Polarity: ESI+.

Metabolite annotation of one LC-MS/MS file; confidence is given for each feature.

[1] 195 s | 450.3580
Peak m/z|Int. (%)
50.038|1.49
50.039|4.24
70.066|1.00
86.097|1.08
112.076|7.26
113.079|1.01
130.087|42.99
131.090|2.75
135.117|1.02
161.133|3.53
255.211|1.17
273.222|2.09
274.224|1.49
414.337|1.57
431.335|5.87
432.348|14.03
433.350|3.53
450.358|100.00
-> Composition C27H48NO4+; not identified further. Estimated probability 0.96.
Peak assignments: m/z 112.076 C6H10NO+ | m/z 130.087 C6H12NO2+ | m/z 161.133 C12H17+ | m/z 273.222 C19H29O+ | m/z 432.348 C27H46NO3+ (loss of H2O) | m/z 450.358 C27H48NO4+ (precursor)

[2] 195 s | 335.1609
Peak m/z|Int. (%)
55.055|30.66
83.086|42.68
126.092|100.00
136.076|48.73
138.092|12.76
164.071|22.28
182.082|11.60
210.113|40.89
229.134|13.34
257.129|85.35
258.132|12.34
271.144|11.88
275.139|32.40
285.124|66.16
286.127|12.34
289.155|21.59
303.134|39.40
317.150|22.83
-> C17H23N2O5+; most likely C17H22N2O5 as [M+H]+. No structure assigned. Estimated probability 0.90.
Peak assignments: m/z 55.055 C4H7+ | m/z 83.086 C6H11+ | m/z 126.092 C7H12NO+ | m/z 136.076 C8H10NO+ | m/z 138.092 C8H12NO+ | m/z 164.071 C9H10NO2+ | m/z 182.082 C9H12NO3+ | m/z 210.113 C11H16NO3+ | m/z 229.134 C14H17N2O+ | m/z 257.129 C15H17N2O2+ (loss of C2H6O3) | m/z 271.144 C16H19N2O2+ (loss of CH2O2 + H2O) | m/z 275.139 C15H19N2O3+ (loss of C2H4O2) | m/z 285.124 C16H17N2O3+ (loss of CH6O2) | m/z 289.155 C16H21N2O3+ (loss of CH2O2) | m/z 303.134 C16H19N2O4+ (loss of CH4O) | m/z 317.150 C17H21N2O4+ (loss of H2O)

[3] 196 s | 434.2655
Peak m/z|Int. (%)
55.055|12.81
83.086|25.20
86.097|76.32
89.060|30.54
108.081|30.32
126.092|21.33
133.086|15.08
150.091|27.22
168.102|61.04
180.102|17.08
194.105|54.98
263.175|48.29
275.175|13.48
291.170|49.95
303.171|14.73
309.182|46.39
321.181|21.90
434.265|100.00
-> Composition C23H36N3O5+; not identified further. Estimated probability 0.98.
Peak assignments: m/z 55.055 C4H7+ | m/z 83.086 C6H11+ | m/z 86.097 C5H12N+ | m/z 108.081 C7H10N+ | m/z 126.092 C7H12NO+ | m/z 150.091 C9H12NO+ | m/z 168.102 C9H14NO2+ | m/z 180.102 C10H14NO2+ | m/z 194.105 C10H14N2O2+• | m/z 263.175 C15H23N2O2+ | m/z 275.175 C16H23N2O2+ | m/z 291.170 C16H23N2O3+ | m/z 303.171 C17H23N2O3+ | m/z 309.182 C16H25N2O4+ | m/z 321.181 C17H25N2O4+ | m/z 434.265 C23H36N3O5+ (precursor)

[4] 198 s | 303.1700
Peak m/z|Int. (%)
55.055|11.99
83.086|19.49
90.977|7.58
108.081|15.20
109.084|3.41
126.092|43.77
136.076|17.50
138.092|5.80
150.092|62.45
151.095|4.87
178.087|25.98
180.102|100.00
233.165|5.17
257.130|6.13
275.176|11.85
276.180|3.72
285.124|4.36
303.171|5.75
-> Composition C17H23N2O3+; not identified further. Estimated probability 0.98.
Peak assignments: m/z 55.055 C4H7+ | m/z 83.086 C6H11+ | m/z 108.081 C7H10N+ | m/z 126.092 C7H12NO+ | m/z 136.076 C8H10NO+ | m/z 138.092 C8H12NO+ | m/z 150.092 C9H12NO+ | m/z 178.087 C10H12NO2+ | m/z 180.102 C10H14NO2+ | m/z 233.165 C14H21N2O+ (loss of C3H2O2) | m/z 257.130 C15H17N2O2+ (loss of C2H6O) | m/z 275.176 C16H23N2O2+ (loss of CO) | m/z 303.171 C17H23N2O3+ (precursor)

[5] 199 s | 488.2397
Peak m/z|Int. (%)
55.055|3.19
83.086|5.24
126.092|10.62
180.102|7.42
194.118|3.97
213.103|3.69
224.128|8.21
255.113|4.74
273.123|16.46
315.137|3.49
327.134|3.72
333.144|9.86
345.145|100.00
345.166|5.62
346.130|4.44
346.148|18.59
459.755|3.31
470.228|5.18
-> Composition C25H34N3O7+; not identified further. Class: Tetrapyrroles and derivatives. Estimated probability 0.95.
Peak assignments: m/z 83.086 C6H11+ | m/z 126.092 C7H12NO+ | m/z 180.102 C10H14NO2+ | m/z 224.128 C12H18NO3+ | m/z 255.113 C15H15N2O2+ | m/z 273.123 C15H17N2O3+ | m/z 333.144 C17H21N2O5+ | m/z 345.145 C18H21N2O5+ | m/z 345.166 C15H25N2O7+ | m/z 346.130 C18H20NO6+ | m/z 470.228 C25H32N3O6+ (loss of H2O)

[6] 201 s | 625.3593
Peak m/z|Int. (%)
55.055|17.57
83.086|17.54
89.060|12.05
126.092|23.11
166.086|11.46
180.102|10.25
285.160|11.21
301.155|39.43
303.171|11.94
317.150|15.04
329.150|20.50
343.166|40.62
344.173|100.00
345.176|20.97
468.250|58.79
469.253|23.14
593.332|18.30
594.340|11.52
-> C34H49N4O7+; most likely C34H48N4O7 as [M+H]+. No structure assigned. Class: Tetrapyrroles and derivatives. Estimated probability 0.94.
Peak assignments: m/z 55.055 C4H7+ | m/z 83.086 C6H11+ | m/z 126.092 C7H12NO+ | m/z 166.086 C9H12NO2+ | m/z 180.102 C10H14NO2+ | m/z 285.160 C17H21N2O2+ | m/z 301.155 C17H21N2O3+ | m/z 303.171 C17H23N2O3+ | m/z 317.150 C17H21N2O4+ | m/z 329.150 C18H21N2O4+ | m/z 343.166 C19H23N2O4+ | m/z 344.173 C19H24N2O4+• | m/z 468.250 C26H34N3O5+

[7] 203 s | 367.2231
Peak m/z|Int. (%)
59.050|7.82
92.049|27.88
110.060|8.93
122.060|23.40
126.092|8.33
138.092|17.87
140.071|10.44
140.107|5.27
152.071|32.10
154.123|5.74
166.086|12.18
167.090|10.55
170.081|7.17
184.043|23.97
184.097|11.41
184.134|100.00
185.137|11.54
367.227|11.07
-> C19H31N2O5+; most likely C19H30N2O5 as [M+H]+. No structure assigned. Class: Pyridines and derivatives. Estimated probability 0.96.
Peak assignments: m/z 59.050 C3H7O+ | m/z 92.049 C6H6N+ | m/z 110.060 C6H8NO+ | m/z 122.060 C7H8NO+ | m/z 126.092 C7H12NO+ | m/z 138.092 C8H12NO+ | m/z 140.071 C7H10NO2+ | m/z 140.107 C8H14NO+ | m/z 152.071 C8H10NO2+ | m/z 154.123 C9H16NO+ | m/z 166.086 C9H12NO2+ | m/z 170.081 C8H12NO3+ | m/z 184.097 C9H14NO3+ | m/z 184.134 C10H18NO2+ | m/z 367.227 C19H31N2O5+ (precursor)

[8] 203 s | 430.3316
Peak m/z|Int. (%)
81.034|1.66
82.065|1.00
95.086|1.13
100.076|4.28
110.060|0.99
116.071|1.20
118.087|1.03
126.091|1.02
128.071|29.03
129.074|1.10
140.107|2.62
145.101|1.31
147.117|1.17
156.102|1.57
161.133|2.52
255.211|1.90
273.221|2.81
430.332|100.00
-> C27H44NO3+; most likely C27H43NO3 as [M+H]+. No structure assigned. Estimated probability 0.91.
Peak assignments: m/z 81.034 C5H5O+ | m/z 100.076 C5H10NO+ | m/z 116.071 C5H10NO2+ | m/z 128.071 C6H10NO2+ | m/z 140.107 C8H14NO+ | m/z 145.101 C11H13+ | m/z 147.117 C11H15+ | m/z 156.102 C8H14NO2+ | m/z 161.133 C12H17+ | m/z 255.211 C19H27+ | m/z 273.221 C19H29O+ | m/z 430.332 C27H44NO3+ (precursor)
